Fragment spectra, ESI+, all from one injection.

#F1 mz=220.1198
mass=220.1201 | i=323 | assignment=precursor
mass=164.0574 | i=749 | assignment=C6H6N5O+ loss of C4H8
mass=152.0570 | i=999 | assignment=C5H6N5O+ loss of C5H8
mass=125.0458 | i=49 | assignment=C4H5N4O+ loss of C6H9N
Annotation: C10H14N5O+; most likely C10H13N5O as [M+H]+. No structure assigned. Observed at 4.8 min.
Ranked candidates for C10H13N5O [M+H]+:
8-oxo-isopentenyladenine, CC(C)=CCNc1ncnc2[nH]c(=O)[nH]c12 0.42
6-(3-methylbut-2-enylimino)-3,5-dihydropurin-2-one, CC(C)=CCN=C1NC(=O)NC2=NC=NC21 0.18
not listed 0.40

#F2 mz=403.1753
mass=387.1813 | i=68
mass=265.1072 | i=63 | assignment=C14H17O5+
mass=121.0647 | i=221 | assignment=C8H9O+
mass=119.0489 | i=999 | assignment=C8H7O+
mass=105.0696 | i=403 | assignment=C8H9+
mass=91.0536 | i=91 | assignment=C7H7+
mass=69.0326 | i=48 | assignment=C4H5O+
Annotation: C22H27O7+; most likely C22H26O7 as [M+H]+. No structure assigned. Likely class: Benzene and substituted derivatives. Observed at 9.2 min.
Ranked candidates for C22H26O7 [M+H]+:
Cc1ccc(C2OC3COC(c4ccc(CO)cc4)OC3C(C(O)CO)O2)cc1 (in silico) 0.06
Cc1ccc(C2OCC3OC(c4ccc(CO)cc4)OC(C(O)CO)C3O2)cc1 (in silico) 0.04
Cc1ccc(C(=O)OCC(O)C(O)C(O)C2COC(c3ccc(C)cc3)O2)cc1 (in silico) 0.04
not listed 0.86

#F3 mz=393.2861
mass=376.2602 | i=999 | assignment=C21H34N3O3+ loss of NH3
mass=302.1876 | i=192
mass=292.2031 | i=138 | assignment=C16H26N3O2+
mass=275.1769 | i=47 | assignment=C16H23N2O2+
mass=209.1292 | i=76 | assignment=C11H17N2O2+
Annotation: Composition C21H37N4O3+; not identified further. Observed at 9.5 min.

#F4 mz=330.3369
mass=330.3370 | i=999 | assignment=precursor
mass=312.3269 | i=88 | assignment=C20H42NO+ loss of H2O
mass=106.0863 | i=104
mass=88.0752 | i=159
mass=70.0642 | i=43
Annotation: Composition C20H44NO2+; not identified further. Observed at 12.0 min.

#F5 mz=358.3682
mass=358.3684 | i=999 | assignment=precursor
mass=340.3584 | i=80 | assignment=C22H46NO+ loss of H2O
mass=106.0860 | i=125
mass=88.0753 | i=156
mass=70.0646 | i=42
Annotation: Composition C22H48NO2+; not identified further. Observed at 13.4 min.

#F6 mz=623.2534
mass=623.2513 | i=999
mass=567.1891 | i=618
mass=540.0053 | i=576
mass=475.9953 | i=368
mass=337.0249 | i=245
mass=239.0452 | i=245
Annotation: No annotation. Observed at 13.6 min.

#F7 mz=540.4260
mass=540.4255 | i=999 | assignment=precursor
mass=366.3372 | i=43 | assignment=C23H44NO2+
mass=340.3213 | i=832 | assignment=C21H42NO2+
mass=283.2636 | i=825 | assignment=C18H35O2+
mass=123.1169 | i=415 | assignment=C9H15+
mass=102.0911 | i=486 | assignment=C5H12NO+
mass=95.0852 | i=32
mass=84.0800 | i=86 | assignment=C5H10N+
mass=81.0693 | i=150 | assignment=C6H9+
Annotation: C31H58NO6+; most likely C31H57NO6 as [M+H]+. No structure assigned. Likely class: Fatty Acyls. Observed at 13.8 min.
Ranked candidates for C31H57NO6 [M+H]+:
CCCCCCCCCCCCCCCC(=O)OCCN1C(C)(C)CC(OC(=O)CCC(=O)O)CC1(C)C (in silico) 0.23
not listed 0.77

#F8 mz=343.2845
mass=325.2745 | i=499 | assignment=C20H37O3+ loss of H2O
mass=251.2377 | i=999 | assignment=C17H31O+ loss of C3H8O3
mass=233.2269 | i=582 | assignment=C17H29+
mass=177.1640 | i=51 | assignment=C13H21+
mass=163.1488 | i=63 | assignment=C12H19+
mass=149.1330 | i=142 | assignment=C11H17+
mass=137.1329 | i=70 | assignment=C10H17+
mass=135.1172 | i=253 | assignment=C10H15+
mass=123.1164 | i=76 | assignment=C9H15+
mass=121.1011 | i=293 | assignment=C9H13+
mass=109.1012 | i=191 | assignment=C8H13+
mass=107.0853 | i=146 | assignment=C8H11+
mass=97.1007 | i=163 | assignment=C7H13+
mass=95.0855 | i=333 | assignment=C7H11+
mass=81.0692 | i=235 | assignment=C6H9+
mass=69.0690 | i=117 | assignment=C5H9+
Annotation: [M+H]+ of MG 17:1, C20H38O4. Observed at 14.4 min.

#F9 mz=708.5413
mass=708.5385 | i=999 | assignment=precursor
mass=222.0977 | i=195 | assignment=C8H16NO6+
mass=180.0868 | i=524 | assignment=C6H14NO5+
mass=162.0772 | i=231 | assignment=C6H12NO4+
mass=126.0544 | i=74 | assignment=C6H8NO2+
mass=115.0861 | i=138
mass=95.0856 | i=43 | assignment=C7H11+
Annotation: [M+H]+ of C41H73NO8. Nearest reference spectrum Bacteriohopanetetrol carbapseudopentose ether, CC(CCC(O)C(O)C(O)COC1C(N)C(O)C(O)C1(O)CO)C1CCC2(C)C1CCC1(C)C2CCC2C3(C)CCCC(C)(C)C3CCC21C; the fit is partial, so an isomer is as likely. Belongs to Lipids and lipid-like molecules > Prenol lipids. Observed at 15.0 min.

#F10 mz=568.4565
mass=568.4568 | i=999 | assignment=precursor
mass=368.3529 | i=887 | assignment=C23H46NO2+
mass=311.2949 | i=734 | assignment=C20H39O2+
mass=123.1165 | i=486 | assignment=C9H15+
mass=102.0911 | i=569 | assignment=C5H12NO+
mass=95.0852 | i=51 | assignment=C7H11+
mass=81.0691 | i=147 | assignment=C6H9+
Annotation: C33H62NO6+; most likely C33H61NO6 as [M+H]+. No structure assigned. Likely class: Fatty Acyls. Observed at 15.2 min.
Ranked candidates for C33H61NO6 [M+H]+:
CCCCCCCCCCCCCCCCCC(=O)OCCN1C(C)(C)CC(OC(=O)CCC(=O)O)CC1(C)C (in silico) 0.22
not listed 0.78

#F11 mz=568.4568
mass=568.4569 | i=999 | assignment=precursor
mass=394.3693 | i=61 | assignment=C25H48NO2+
mass=368.3530 | i=925 | assignment=C23H46NO2+
mass=311.2950 | i=808 | assignment=C20H39O2+
mass=123.1168 | i=432 | assignment=C9H15+
mass=102.0911 | i=514 | assignment=C5H12NO+
mass=95.0851 | i=45 | assignment=C7H11+
mass=84.0800 | i=75 | assignment=C5H10N+
mass=81.0693 | i=154 | assignment=C6H9+
Annotation: C33H62NO6+; most likely C33H61NO6 as [M+H]+. No structure assigned. Likely class: Fatty Acyls. Observed at 15.2 min.
Ranked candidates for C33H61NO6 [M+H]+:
CCCCCCCCCCCCCCCCCC(=O)OCCN1C(C)(C)CC(OC(=O)CCC(=O)O)CC1(C)C (in silico) 0.22
not listed 0.78

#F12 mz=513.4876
mass=275.2583 | i=134 | assignment=C16H35O3+
mass=257.2476 | i=863 | assignment=C16H33O2+
mass=239.2373 | i=999 | assignment=C16H31O+
mass=137.1326 | i=48 | assignment=C10H17+
mass=123.1174 | i=75 | assignment=C9H15+
mass=109.1013 | i=127 | assignment=C8H13+
mass=97.1009 | i=65 | assignment=C7H13+
mass=95.0852 | i=212 | assignment=C7H11+
mass=85.1005 | i=174 | assignment=C6H13+
Annotation: Composition C32H65O4+; not identified further. Observed at 15.9 min.

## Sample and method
Study organism: Burkholderia cenocepacia
Instrument: impact II
Title: Burkholderia trimethoprim SCFM2vsLB
